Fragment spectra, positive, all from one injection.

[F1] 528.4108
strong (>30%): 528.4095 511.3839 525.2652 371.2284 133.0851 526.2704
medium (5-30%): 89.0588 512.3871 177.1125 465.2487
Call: Likely formula C26H54O9 ([M+NH4]+, ion C26H58NO9+). Likely class: Organooxygen compounds. Eluted at 358 s.
Fragment ions: 89.0588: C4H9O2+ | 371.2284: C16H35O9+ | 511.3839: C26H55O9+ | 528.4095: C26H58NO9+ precursor
Structure candidates for C26H54O9 [M+NH4]+, most likely first: CCCCCCCCCCOCCOCCOCCOCCOCCOCCOCCOCCO 0.45 | CC(C)CCCCCCCOCCOCCOCCOCCOCCOCCOCCOCCO 0.05 | CCCCCC(CCC)COCCOCCOCCOCCOCCOCCOCCOCCO 0.04 | not listed 0.46

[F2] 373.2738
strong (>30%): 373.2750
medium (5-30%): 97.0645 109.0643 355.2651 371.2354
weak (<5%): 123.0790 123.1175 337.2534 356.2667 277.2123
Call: Ion formula C24H37O3+; adduct and structure open. Likely class: Steroids and steroid derivatives. Eluted at 362 s.
Fragment ions: 97.0645: C6H9O+ | 109.0643: C7H9O+ | 123.1175: C9H15+ | 337.2534: C24H33O+ | 373.2750: C24H37O3+ precursor
Structure candidates for C24H36O3 [M+H]+, most likely first: CC(=O)OCC(C)C1CCC2C3CCC4=CC(=O)CCC4(C)C3CCC12C 0.05 | CCC1CC2C3CCC4=CC(=O)CCC4(C)C3CCC2(C)C1CCC(=O)O 0.04 | CC(=O)C1CCC2(C)C3CCC4=CC(=O)CCC4(C)C3CCC12CCCO 0.03 | not listed 0.88

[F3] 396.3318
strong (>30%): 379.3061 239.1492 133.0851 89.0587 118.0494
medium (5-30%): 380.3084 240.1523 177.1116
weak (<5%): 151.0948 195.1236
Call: Ion formula C20H46NO6+; adduct and structure open. Likely class: Organooxygen compounds. Eluted at 358 s.
Fragment ions: 89.0587: C4H9O2+ | 239.1492: C10H23O6+ | 379.3061: C20H43O6+

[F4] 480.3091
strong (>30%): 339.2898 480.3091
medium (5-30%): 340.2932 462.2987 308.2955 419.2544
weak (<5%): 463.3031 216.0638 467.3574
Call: LPE 18:1, C23H46NO7P, [M+H]+; lysophosphatidylethanolamine by its class-specific fragments. The chain is known only by its carbons and double bonds. Eluted at 361 s.
Fragment ions: 216.0638: C5H15NO6P+ | 308.2955: C20H38NO+ | 339.2898: C21H39O3+ | 419.2544: C21H40O6P+ | 462.2987: C23H45NO6P+ | 480.3091: C23H47NO7P+ precursor

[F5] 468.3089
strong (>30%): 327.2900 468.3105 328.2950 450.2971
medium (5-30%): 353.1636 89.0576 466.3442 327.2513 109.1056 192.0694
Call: lysophosphatidylethanolamine; LPE 17:0; C22H46NO7P; [M+H]+. Eluted at 370 s.
Fragment ions: 327.2900: C20H39O3+ | 450.2971: C22H45NO6P+ | 468.3105: C22H47NO7P+ precursor

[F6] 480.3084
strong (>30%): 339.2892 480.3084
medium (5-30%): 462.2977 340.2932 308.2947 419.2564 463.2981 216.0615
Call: [M+H]+ of LPE 18:1, C23H46NO7P (rule-based lipid annotation). Eluted at 362 s.
Fragment ions: 308.2947: C20H38NO+ | 339.2892: C21H39O3+ | 419.2564: C21H40O6P+ | 462.2977: C23H45NO6P+ | 480.3084: C23H47NO7P+ precursor

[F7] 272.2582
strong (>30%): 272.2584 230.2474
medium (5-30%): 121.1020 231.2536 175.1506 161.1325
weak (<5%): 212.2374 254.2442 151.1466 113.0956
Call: Ion formula C16H34NO2+; adduct and structure open. Eluted at 366 s.
Fragment ions: 113.0956: C7H13O+ | 121.1020: C9H13+ | 212.2374: C14H30N+ | 230.2474: C14H32NO+ | 272.2584: C16H34NO2+ precursor

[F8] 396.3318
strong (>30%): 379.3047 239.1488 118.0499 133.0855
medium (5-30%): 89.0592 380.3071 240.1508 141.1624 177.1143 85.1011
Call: Ion formula C20H46NO6+; adduct and structure open. Likely class: Organooxygen compounds. Eluted at 359 s.
Fragment ions: 85.1011: C6H13+ | 89.0592: C4H9O2+ | 239.1488: C10H23O6+ | 379.3047: C20H43O6+

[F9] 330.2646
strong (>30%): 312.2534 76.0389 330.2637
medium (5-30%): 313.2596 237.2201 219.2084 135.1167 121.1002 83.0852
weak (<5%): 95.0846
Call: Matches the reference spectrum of 3-hydroxyhexadecanoyl glycine. Formula C18H35NO4, ion [M+H]+, structure CCCCCCCCCCCCCC(O)CC(=O)NCC(=O)O. Chain, branch and double-bond positions are not determined. Eluted at 368 s.
Fragment ions: 76.0389: C2H6NO2+ | 83.0852: C6H11+ | 95.0846: C7H11+ | 121.1002: C9H13+ | 135.1167: C10H15+ | 312.2534: C18H34NO3+ | 330.2637: C18H36NO4+ precursor

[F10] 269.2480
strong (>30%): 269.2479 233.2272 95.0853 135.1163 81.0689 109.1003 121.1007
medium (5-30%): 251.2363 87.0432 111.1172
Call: Ion formula C17H33O2+; adduct and structure open. Eluted at 354 s.
Fragment ions: 81.0689: C6H9+ | 87.0432: C4H7O2+ | 95.0853: C7H11+ | 109.1003: C8H13+ | 111.1172: C8H15+ | 121.1007: C9H13+ | 135.1163: C10H15+ | 233.2272: C17H29+ | 251.2363: C17H31O+ | 269.2479: C17H33O2+ precursor

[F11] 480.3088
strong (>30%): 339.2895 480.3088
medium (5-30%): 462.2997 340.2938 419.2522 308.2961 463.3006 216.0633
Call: lysophosphatidylethanolamine; LPE 18:1; C23H46NO7P; [M+H]+. Eluted at 361 s.
Fragment ions: 216.0633: C5H15NO6P+ | 339.2895: C21H39O3+ | 480.3088: C23H47NO7P+ precursor

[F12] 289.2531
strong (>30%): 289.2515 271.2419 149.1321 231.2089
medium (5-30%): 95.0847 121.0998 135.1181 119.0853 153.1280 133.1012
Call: Ion formula C20H33O+; adduct and structure open. Eluted at 365 s.
Fragment ions: 95.0847: C7H11+ | 119.0853: C9H11+ | 149.1321: C11H17+ | 153.1280: C10H17O+ | 271.2419: C20H31+ | 289.2515: C20H33O+ precursor

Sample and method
Sample origin: Homo sapiens
MS platform: maXis
Study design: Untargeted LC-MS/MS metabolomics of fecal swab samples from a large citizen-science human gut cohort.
Material: feces
Extract: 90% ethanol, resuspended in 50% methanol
Project: AmericanGut3K dataset
